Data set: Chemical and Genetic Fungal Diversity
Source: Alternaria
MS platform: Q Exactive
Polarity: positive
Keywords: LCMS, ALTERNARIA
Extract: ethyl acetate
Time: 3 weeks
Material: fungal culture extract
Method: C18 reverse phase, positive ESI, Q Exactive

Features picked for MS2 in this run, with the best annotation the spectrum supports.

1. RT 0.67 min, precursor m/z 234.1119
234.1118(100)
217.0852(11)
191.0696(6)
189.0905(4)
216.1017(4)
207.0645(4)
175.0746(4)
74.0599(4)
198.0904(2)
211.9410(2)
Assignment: The ion is C13H16NO3+.
Assigned peaks: m/z 234.1118 C13H16NO3+ (precursor) | m/z 217.0852 C13H13O3+ (loss of NH3) | m/z 216.1017 C13H14NO2+ (loss of H2O) | m/z 198.0904 C13H12NO+ (loss of 2 H2O) | m/z 191.0696 C11H11O3+ (loss of C2H5N) | m/z 189.0905 C12H13O2+ (loss of CH3NO) | m/z 175.0746 C11H11O2+ (loss of C2H5NO) | m/z 74.0599 C3H8NO+

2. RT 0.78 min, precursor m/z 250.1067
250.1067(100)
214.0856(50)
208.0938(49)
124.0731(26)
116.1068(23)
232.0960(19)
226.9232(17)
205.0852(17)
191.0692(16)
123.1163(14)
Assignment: The ion is C13H16NO4+.
Assigned peaks: m/z 250.1067 C13H16NO4+ (precursor) | m/z 232.0960 C13H14NO3+ (loss of H2O) | m/z 214.0856 C13H12NO2+ (loss of 2 H2O) | m/z 205.0852 C12H13O3+ (loss of CH3NO) | m/z 191.0692 C11H11O3+ (loss of C2H5NO)

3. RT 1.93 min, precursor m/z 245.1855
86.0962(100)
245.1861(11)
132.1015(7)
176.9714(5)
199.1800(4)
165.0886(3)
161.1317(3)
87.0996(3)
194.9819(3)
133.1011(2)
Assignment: C12H25N2O3+; most likely C12H24N2O3 as [M+H]+. No structure assigned.
Candidates for C12H24N2O3 [M+H]+, with the chance of each: Isoleucylisoleucine, CCC(C)C(N)C(=O)NC(C(=O)O)C(C)CC: 0.06 | Leucylleucine, CC(C)CC(N)C(=O)NC(CC(C)C)C(=O)O: 0.05 | H-Leu-Ile-OH, CCC(C)C(NC(=O)C(N)CC(C)C)C(=O)O: 0.05 | H-Ile-Leu-OH, CCC(C)C(N)C(=O)NC(CC(C)C)C(=O)O: 0.04 | other: 0.80
Assigned peaks: m/z 245.1861 C12H25N2O3+ (precursor) | m/z 132.1015 C6H14NO2+ | m/z 86.0962 C5H12N+

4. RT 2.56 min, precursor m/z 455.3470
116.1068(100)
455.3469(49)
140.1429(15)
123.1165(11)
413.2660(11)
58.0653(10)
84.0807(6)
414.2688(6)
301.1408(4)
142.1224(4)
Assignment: C25H47N2O5+; most likely C25H46N2O5 as [M+H]+. No structure assigned.
Assigned peaks: m/z 455.3469 C25H47N2O5+ (precursor) | m/z 140.1429 C9H18N+ | m/z 123.1165 C9H15+ | m/z 116.1068 C6H14NO+ | m/z 84.0807 C5H10N+ | m/z 58.0653 C3H8N+

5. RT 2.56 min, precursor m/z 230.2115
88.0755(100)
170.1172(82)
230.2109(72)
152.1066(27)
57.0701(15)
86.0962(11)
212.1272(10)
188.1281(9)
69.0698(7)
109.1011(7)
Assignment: The ion is C13H28NO2+.
Assigned peaks: m/z 230.2109 C13H28NO2+ (precursor) | m/z 109.1011 C8H13+ | m/z 69.0698 C5H9+ | m/z 57.0701 C4H9+

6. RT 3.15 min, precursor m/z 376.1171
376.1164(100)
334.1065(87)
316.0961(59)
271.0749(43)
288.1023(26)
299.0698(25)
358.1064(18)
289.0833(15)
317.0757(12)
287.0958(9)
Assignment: Best ion formula, uncertain: C22H18NO5+.
Assigned peaks: m/z 376.1164 C22H18NO5+ (precursor) | m/z 358.1064 C22H16NO4+ (loss of H2O) | m/z 334.1065 C20H16NO4+ (loss of C2H2O) | m/z 316.0961 C20H14NO3+ (loss of C2H4O2) | m/z 299.0698 C20H11O3+ (loss of C2H7NO2) | m/z 288.1023 C19H14NO2+ (loss of C3H4O3) | m/z 271.0749 C19H11O2+

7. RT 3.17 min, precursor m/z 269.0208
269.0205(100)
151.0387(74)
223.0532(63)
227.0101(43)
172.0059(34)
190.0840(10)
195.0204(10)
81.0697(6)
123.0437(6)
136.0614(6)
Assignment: C12H10ClO5+; most likely C12H9ClO5 as [M+H]+. No structure assigned.
Assigned peaks: m/z 269.0205 C12H10ClO5+ (precursor) | m/z 227.0101 C10H8ClO4+ (loss of C2H2O) | m/z 195.0204 C10H8ClO2+ (loss of C2H2O3) | m/z 151.0387 C8H7O3+ | m/z 123.0437 C7H7O2+

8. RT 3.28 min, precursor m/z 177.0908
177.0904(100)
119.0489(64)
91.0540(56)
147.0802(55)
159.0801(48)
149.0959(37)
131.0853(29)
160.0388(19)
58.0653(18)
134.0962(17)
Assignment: The ion is C11H13O2+.
Assigned peaks: m/z 177.0904 C11H13O2+ (precursor) | m/z 159.0801 C11H11O+ (loss of H2O) | m/z 149.0959 C10H13O+ (loss of CO) | m/z 147.0802 C10H11O+ (loss of CH2O) | m/z 131.0853 C10H11+ (loss of CH2O2) | m/z 119.0489 C8H7O+ (loss of C3H6O) | m/z 91.0540 C7H7+ (loss of C4H6O2)

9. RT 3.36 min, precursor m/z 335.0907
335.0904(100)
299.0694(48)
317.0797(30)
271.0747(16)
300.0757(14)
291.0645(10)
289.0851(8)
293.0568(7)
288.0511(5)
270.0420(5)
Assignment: The ion is C20H15O5+.
Assigned peaks: m/z 335.0904 C20H15O5+ (precursor) | m/z 317.0797 C20H13O4+ (loss of H2O) | m/z 299.0694 C20H11O3+ (loss of 2 H2O) | m/z 291.0645 C18H11O4+ (loss of C2H4O) | m/z 289.0851 C19H13O3+ (loss of CH2O2) | m/z 271.0747 C19H11O2+ (loss of CH2O2 + H2O)

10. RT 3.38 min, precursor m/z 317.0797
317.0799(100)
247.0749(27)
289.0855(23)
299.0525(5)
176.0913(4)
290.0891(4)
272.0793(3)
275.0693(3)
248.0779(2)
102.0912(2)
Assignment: The ion is C20H13O4+.
Assigned peaks: m/z 317.0799 C20H13O4+ (precursor) | m/z 289.0855 C19H13O3+ (loss of CO) | m/z 275.0693 C18H11O3+ (loss of C2H2O) | m/z 247.0749 C17H11O2+ (loss of C3H2O2)

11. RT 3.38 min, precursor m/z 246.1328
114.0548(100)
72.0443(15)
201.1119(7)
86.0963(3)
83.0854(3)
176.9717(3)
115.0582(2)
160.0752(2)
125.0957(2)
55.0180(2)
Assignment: The ion is C11H20NO5+. Class: Carboxylic acids and derivatives.
Assigned peaks: m/z 201.1119 C10H17O4+ (loss of CH3NO) | m/z 114.0548 C5H8NO2+ | m/z 72.0443 C3H6NO+

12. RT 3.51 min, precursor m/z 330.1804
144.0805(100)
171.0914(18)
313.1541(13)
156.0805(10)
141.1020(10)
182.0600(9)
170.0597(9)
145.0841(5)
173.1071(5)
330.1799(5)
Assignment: C18H24N3O3+; most likely C18H23N3O3 as [M+H]+. No structure assigned.
Candidates for C18H23N3O3 [M+H]+, with the chance of each: CC(C)CC(NC(=O)C1Cc2c([nH]c3ccccc23)CN1)C(=O)O (in silico): 0.10 | CCC(C)C(NC(=O)C1Cc2c([nH]c3ccccc23)CN1)C(=O)O (in silico): 0.03 | other: 0.87
Assigned peaks: m/z 330.1799 C18H24N3O3+ (precursor) | m/z 313.1541 C18H21N2O3+ (loss of NH3) | m/z 182.0600 C12H8NO+ | m/z 173.1071 C11H13N2+ | m/z 171.0914 C11H11N2+ | m/z 170.0597 C11H8NO+ | m/z 156.0805 C11H10N+ | m/z 144.0805 C10H10N+ | m/z 141.1020 C7H13N2O+

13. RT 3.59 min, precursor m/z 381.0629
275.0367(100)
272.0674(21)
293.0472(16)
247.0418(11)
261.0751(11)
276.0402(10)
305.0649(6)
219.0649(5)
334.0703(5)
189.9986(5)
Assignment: C17H17O8S+; most likely C17H16O8S as [M+H]+. No structure assigned. Class: Benzopyrans.
Assigned peaks: m/z 305.0649 C15H13O7+ (loss of C2H4OS) | m/z 293.0472 C14H13O5S+ (loss of C3H4O3) | m/z 275.0367 C14H11O4S+ | m/z 272.0674 C15H12O5+• | m/z 261.0751 C14H13O5+ | m/z 247.0418 C13H11O3S+ | m/z 219.0649 C12H11O4+

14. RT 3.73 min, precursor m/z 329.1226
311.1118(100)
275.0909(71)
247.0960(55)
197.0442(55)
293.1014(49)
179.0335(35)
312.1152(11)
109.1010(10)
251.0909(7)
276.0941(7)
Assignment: C15H21O8+; most likely C15H20O8 as [M+H]+. No structure assigned.
Assigned peaks: m/z 311.1118 C15H19O7+ (loss of H2O) | m/z 293.1014 C15H17O6+ (loss of 2 H2O) | m/z 275.0909 C15H15O5+ (loss of 3 H2O) | m/z 251.0909 C13H15O5+ (loss of C2H6O3) | m/z 247.0960 C14H15O4+ (loss of CH6O4) | m/z 197.0442 C9H9O5+ | m/z 179.0335 C9H7O4+ | m/z 109.1010 C8H13+

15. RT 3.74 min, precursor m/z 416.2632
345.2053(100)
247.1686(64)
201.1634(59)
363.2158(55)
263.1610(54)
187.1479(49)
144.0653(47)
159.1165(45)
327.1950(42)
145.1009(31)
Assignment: The ion is C21H38NO7+.
Assigned peaks: m/z 363.2158 C21H31O5+ (loss of 2 H2O + NH3) | m/z 345.2053 C21H29O4+ (loss of H9NO3) | m/z 327.1950 C21H27O3+ (loss of H11NO4) | m/z 201.1634 C15H21+ | m/z 187.1479 C14H19+ | m/z 159.1165 C12H15+ | m/z 145.1009 C11H13+

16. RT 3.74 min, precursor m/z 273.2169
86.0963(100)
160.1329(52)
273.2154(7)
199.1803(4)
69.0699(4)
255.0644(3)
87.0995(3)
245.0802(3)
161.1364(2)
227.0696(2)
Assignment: C14H29N2O3+; most likely C14H28N2O3 as [M+H]+. No structure assigned. Class: Carboxylic acids and derivatives.
Assigned peaks: m/z 273.2154 C14H29N2O3+ (precursor) | m/z 160.1329 C8H18NO2+ | m/z 86.0963 C5H12N+

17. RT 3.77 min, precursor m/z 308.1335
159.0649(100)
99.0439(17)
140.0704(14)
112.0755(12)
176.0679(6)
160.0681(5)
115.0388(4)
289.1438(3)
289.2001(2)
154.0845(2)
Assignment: C12H22NO8+; most likely C12H18O8 as [M+NH4]+. No structure assigned.
Assigned peaks: m/z 159.0649 C7H11O4+ | m/z 99.0439 C5H7O2+

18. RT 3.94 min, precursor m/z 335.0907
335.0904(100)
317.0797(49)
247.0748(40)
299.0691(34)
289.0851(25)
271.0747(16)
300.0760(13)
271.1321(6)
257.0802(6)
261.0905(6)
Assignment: The ion is C20H15O5+.
Assigned peaks: m/z 335.0904 C20H15O5+ (precursor) | m/z 317.0797 C20H13O4+ (loss of H2O) | m/z 299.0691 C20H11O3+ (loss of 2 H2O) | m/z 289.0851 C19H13O3+ (loss of CH2O2) | m/z 271.0747 C19H11O2+ (loss of CH2O2 + H2O) | m/z 261.0905 C18H13O2+ (loss of C2H2O3) | m/z 247.0748 C17H11O2+ (loss of C3H4O3)

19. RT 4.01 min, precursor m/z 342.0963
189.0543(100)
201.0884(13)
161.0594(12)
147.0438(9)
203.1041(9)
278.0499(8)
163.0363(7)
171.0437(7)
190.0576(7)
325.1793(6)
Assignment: The ion is C18H16NO6+. Class: Benzene and substituted derivatives.
Assigned peaks: m/z 189.0543 C11H9O3+ | m/z 171.0437 C11H7O2+ | m/z 161.0594 C10H9O2+ | m/z 147.0438 C9H7O2+

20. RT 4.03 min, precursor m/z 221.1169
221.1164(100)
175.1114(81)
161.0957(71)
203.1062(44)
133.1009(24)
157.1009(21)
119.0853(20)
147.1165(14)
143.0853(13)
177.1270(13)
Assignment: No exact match. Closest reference: Terrecyclic Acid, C=C1C(=O)CC2C3CCC(C(=O)O)C12CC3(C)C ([M+H]+ 249.1485), shifted by -28.0313 (-C2H4). So [M+H]+ of C13H16O3. Treat the relationship as a lead only.
Assigned peaks: m/z 221.1164 C13H17O3+ (precursor) | m/z 203.1062 C13H15O2+ (loss of H2O) | m/z 177.1270 C12H17O+ (loss of CO2) | m/z 175.1114 C12H15O+ (loss of CH2O2) | m/z 161.0957 C11H13O+ (loss of C2H4O2) | m/z 157.1009 C12H13+ (loss of CH2O2 + H2O) | m/z 147.1165 C11H15+ (loss of C2H2O3) | m/z 143.0853 C11H11+ (loss of C2H6O3) | m/z 133.1009 C10H13+ (loss of C3H4O3) | m/z 119.0853 C9H11+
